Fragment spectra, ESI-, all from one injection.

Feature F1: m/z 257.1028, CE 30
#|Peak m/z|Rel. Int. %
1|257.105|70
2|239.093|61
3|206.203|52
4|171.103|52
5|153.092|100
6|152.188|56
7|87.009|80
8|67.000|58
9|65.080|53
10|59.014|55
The ion is C12H17O6-. Confidence 0.91. tR 19.4 min.
Chance of each structure for C12H18O6 [M-H]-: Hexylitaconic acid E, C=C(C(=O)O)C(CCCCCOC(C)=O)C(=O)O (0.08) | 3,5-diacetyloxy-4-methylcyclohexane-1-carboxylic acid, CC(=O)OC1CC(C(=O)O)CC(OC(C)=O)C1C (0.05) | other (0.87)
Peaks: 59.014 C2H3O2- | 87.009 C3H3O3- | 153.092 C9H13O2- | 171.103 C9H15O3- loss of C3H2O3 | 239.093 C12H15O5- loss of H2O | 257.105 C12H17O6- (precursor)

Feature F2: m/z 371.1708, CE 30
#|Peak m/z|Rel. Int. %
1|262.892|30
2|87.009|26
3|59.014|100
The ion is C18H27O8-. Confidence 0.96. tR 19.3 min.
Peaks: 59.014 C2H3O2- | 87.009 C3H3O3-

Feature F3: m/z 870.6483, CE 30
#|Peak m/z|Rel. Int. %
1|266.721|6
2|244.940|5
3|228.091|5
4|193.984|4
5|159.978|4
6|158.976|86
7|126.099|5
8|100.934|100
Unknown. tR 19.2 min.

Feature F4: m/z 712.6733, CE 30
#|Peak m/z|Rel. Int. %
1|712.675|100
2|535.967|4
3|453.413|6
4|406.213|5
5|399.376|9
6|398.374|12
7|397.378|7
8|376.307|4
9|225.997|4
No annotation. tR 19.2 min.

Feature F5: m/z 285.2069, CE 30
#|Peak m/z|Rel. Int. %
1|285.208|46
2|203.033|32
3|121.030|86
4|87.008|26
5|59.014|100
The ion is C16H29O4-. Confidence 1.00. tR 19.2 min.
Peaks: 59.014 C2H3O2- | 87.008 C3H3O3- | 121.030 C7H5O2- | 285.208 C16H29O4- (precursor)

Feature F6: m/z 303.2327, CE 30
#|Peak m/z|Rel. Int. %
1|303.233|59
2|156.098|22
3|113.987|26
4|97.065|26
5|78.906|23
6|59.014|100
The ion is C20H31O2-. Class: Prenol lipids. May be an in-source fragment. Confidence 0.94. tR 19.2 min.
Peaks: 59.014 C2H3O2- | 97.065 C6H9O- | 303.233 C20H31O2- (precursor)

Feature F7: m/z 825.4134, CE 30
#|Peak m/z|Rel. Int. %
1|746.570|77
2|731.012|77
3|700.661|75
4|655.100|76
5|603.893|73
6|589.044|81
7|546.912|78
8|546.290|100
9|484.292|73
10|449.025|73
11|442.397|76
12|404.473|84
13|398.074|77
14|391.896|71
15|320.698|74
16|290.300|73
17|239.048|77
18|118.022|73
No confident match or formula. tR 19.3 min.

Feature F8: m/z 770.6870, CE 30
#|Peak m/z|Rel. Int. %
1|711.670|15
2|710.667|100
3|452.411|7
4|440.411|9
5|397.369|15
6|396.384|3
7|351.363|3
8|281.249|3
Ion C46H92NO7-, likely [M+CH3COO]- of C44H89NO5; structure open. Class: Sphingolipids. Confidence 0.98. tR 19.2 min.
Peaks: 397.369 C25H49O3- | 440.411 C27H54NO3- | 452.411 C28H54NO3- | 710.667 C44H88NO5- loss of C2H4O2

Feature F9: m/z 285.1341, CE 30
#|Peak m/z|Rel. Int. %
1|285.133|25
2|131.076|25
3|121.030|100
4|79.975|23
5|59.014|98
The ion is C14H21O6-. Confidence 0.92. tR 19.2 min.
Peaks: 59.014 C2H3O2- | 121.030 C7H5O2- | 285.133 C14H21O6- (precursor)

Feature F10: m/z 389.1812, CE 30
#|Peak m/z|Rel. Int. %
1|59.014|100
The ion is C18H29O9-. Confidence 0.97. tR 19.3 min.
Peaks: 59.014 C2H3O2-

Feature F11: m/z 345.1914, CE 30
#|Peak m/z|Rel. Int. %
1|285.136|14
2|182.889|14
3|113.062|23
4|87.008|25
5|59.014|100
The ion is C17H29O7-. Confidence 0.94. tR 19.3 min.
Peaks: 59.014 C2H3O2- | 87.008 C3H3O3- | 113.062 C6H9O2-

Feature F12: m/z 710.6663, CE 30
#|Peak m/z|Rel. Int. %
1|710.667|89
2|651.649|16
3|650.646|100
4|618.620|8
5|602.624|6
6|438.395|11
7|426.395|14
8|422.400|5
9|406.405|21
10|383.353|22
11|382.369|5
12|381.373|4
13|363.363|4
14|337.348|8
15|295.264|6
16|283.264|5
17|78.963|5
The ion is C44H88NO5-. Confidence 1.00. tR 19.3 min.
Peaks: 283.264 C18H35O2- | 295.264 C19H35O2- | 337.348 C23H45O- | 363.363 C25H47O- | 381.373 C25H49O2- | 382.369 C24H48NO2- | 383.353 C24H47O3- | 406.405 C27H52NO- | 422.400 C27H52NO2- | 426.395 C26H52NO3- | 438.395 C27H52NO3- | 602.624 C41H80NO- | 618.620 C41H80NO2- loss of C3H8O3 | 650.646 C42H84NO3- loss of C2H4O2 | 710.667 C44H88NO5- (precursor)

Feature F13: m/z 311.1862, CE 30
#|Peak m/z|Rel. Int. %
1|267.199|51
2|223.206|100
Ion C17H27O5-, likely [M-H]- of C17H28O5; structure open. Confidence 0.91. tR 19.2 min.
Chance of each structure for C17H28O5 [M-H]-: COC(C)(C)CCCC(C)CC=C(C(=O)O)C(C)=CC(=O)O (0.13) | 11-(2-hydroxy-3,4-dimethyl-5-oxofuran-2-yl)undecanoic acid, CC1=C(C)C(O)(CCCCCCCCCCC(=O)O)OC1=O (0.05) | other (0.82)
Peaks: 223.206 C15H27O- loss of C2O4

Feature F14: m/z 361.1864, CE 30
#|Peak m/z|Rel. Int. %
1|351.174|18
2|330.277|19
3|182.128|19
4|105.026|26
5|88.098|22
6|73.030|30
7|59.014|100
The ion is C17H29O8-. Confidence 0.91. tR 19.3 min.
Peaks: 59.014 C2H3O2- | 73.030 C3H5O2-

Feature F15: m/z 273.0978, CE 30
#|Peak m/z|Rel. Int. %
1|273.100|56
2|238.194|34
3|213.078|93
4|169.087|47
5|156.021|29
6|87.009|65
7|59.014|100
The ion is C12H17O7-. Confidence 0.99. tR 19.3 min.
Peaks: 59.014 C2H3O2- | 87.009 C3H3O3- | 169.087 C9H13O3- | 213.078 C10H13O5- loss of C2H4O2 | 273.100 C12H17O7- (precursor)

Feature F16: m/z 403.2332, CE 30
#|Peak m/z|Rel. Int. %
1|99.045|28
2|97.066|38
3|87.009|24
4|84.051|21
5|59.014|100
The ion is C20H35O8-. Confidence 0.98. tR 19.3 min.
Peaks: 59.014 C2H3O2- | 87.009 C3H3O3- | 97.066 C6H9O- | 99.045 C5H7O2-

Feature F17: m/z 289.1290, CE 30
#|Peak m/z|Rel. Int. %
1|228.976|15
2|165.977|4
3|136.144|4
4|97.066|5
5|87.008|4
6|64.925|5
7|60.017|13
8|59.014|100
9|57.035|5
The ion is C13H21O7-. This ion alone may not settle the call. Confidence 0.93. tR 19.3 min.
Peaks: 57.035 C3H5O- | 59.014 C2H3O2- | 87.008 C3H3O3- | 97.066 C6H9O-

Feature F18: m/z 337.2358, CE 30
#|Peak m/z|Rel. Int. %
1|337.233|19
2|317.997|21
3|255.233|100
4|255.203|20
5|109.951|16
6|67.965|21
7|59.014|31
Unknown. tR 19.3 min.

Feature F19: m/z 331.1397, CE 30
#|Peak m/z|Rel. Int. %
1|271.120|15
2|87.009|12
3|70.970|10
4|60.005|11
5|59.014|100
The ion is C15H23O8-. Confidence 0.99. tR 19.3 min.
Peaks: 59.014 C2H3O2- | 87.009 C3H3O3-

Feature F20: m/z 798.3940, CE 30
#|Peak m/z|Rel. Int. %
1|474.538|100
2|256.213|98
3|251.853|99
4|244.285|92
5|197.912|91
Not annotated. tR 19.2 min.

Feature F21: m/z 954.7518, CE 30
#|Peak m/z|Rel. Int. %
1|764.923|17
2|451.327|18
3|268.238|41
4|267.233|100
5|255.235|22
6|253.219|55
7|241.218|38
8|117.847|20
No annotation. tR 19.3 min.

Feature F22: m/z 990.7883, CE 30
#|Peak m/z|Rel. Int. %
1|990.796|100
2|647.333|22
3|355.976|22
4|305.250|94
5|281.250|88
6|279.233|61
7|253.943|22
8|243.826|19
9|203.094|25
Unassigned. tR 19.3 min.

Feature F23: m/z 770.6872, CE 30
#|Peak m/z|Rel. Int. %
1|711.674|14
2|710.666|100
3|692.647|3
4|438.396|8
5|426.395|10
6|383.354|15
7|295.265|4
[M+CH3COO]- of Cer 44:0;O4, C44H89NO5. Confidence 1.00. tR 19.3 min.
Peaks: 383.354 C24H47O3- | 426.395 C26H52NO3- | 438.396 C27H52NO3- | 710.666 C44H88NO5- loss of C2H4O2

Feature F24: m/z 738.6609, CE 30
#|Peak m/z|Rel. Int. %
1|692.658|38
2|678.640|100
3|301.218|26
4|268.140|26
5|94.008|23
The ion is C45H88NO6-. Class: Sphingolipids. Confidence 0.98. tR 19.3 min.
Peaks: 678.640 C43H84NO4- loss of C2H4O2 | 692.658 C44H86NO4- loss of CH2O2

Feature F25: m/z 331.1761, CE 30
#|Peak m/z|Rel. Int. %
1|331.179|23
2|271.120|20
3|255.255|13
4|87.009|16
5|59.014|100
The ion is C16H27O7-. Confidence 0.98. tR 19.3 min.
Peaks: 59.014 C2H3O2- | 87.009 C3H3O3- | 331.179 C16H27O7- (precursor)

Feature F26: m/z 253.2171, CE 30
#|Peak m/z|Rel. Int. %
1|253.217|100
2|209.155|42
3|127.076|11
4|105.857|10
The ion is C16H29O2-. May be an in-source fragment. Confidence 0.98. tR 19.3 min.
Peaks: 127.076 C7H11O2- | 209.155 C13H21O2- loss of C3H8 | 253.217 C16H29O2- (precursor)

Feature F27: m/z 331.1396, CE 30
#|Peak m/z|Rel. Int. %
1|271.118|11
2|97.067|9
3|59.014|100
The ion is C15H23O8-. Confidence 0.96. tR 19.4 min.
Peaks: 59.014 C2H3O2- | 97.067 C6H9O- | 271.118 C13H19O6- loss of C2H4O2

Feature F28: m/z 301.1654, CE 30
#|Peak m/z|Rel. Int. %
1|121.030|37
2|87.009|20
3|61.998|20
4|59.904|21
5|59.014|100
The ion is C15H25O6-. Confidence 0.95. tR 19.2 min.
Peaks: 59.014 C2H3O2- | 87.009 C3H3O3- | 121.030 C7H5O2-

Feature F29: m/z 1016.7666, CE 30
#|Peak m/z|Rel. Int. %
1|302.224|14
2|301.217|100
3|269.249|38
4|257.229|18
Ion C60H107NO9P-, likely [M-H]- of C60H108NO9P; structure open. Class: Glycerophospholipids. Confidence 0.98. tR 19.2 min.
Chance of each structure for C60H108NO9P [M-H]-: CCC=CCC=CCC=CCC=CCC=CCCCC(=O)OC(COC(=O)CCCCCCCCCCCCCCCC)COP(=O)(O)OCCNC(=O)CCCCCCCCCCCCCCCCC (0.50) | CCC=CCC=CCC=CCC=CCC=CCCCC(=O)OCC(COP(=O)(O)OCCNC(=O)CCCCCCCCCCCCCCCCC)OC(=O)CCCCCCCCCCCCCCCC (0.15) | other (0.35)
Peaks: 269.249 C17H33O2- | 301.217 C20H29O2- | 302.224 C20H30O2-•

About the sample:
MS platform: Thermo Orbitrap ID-X Tribrid
This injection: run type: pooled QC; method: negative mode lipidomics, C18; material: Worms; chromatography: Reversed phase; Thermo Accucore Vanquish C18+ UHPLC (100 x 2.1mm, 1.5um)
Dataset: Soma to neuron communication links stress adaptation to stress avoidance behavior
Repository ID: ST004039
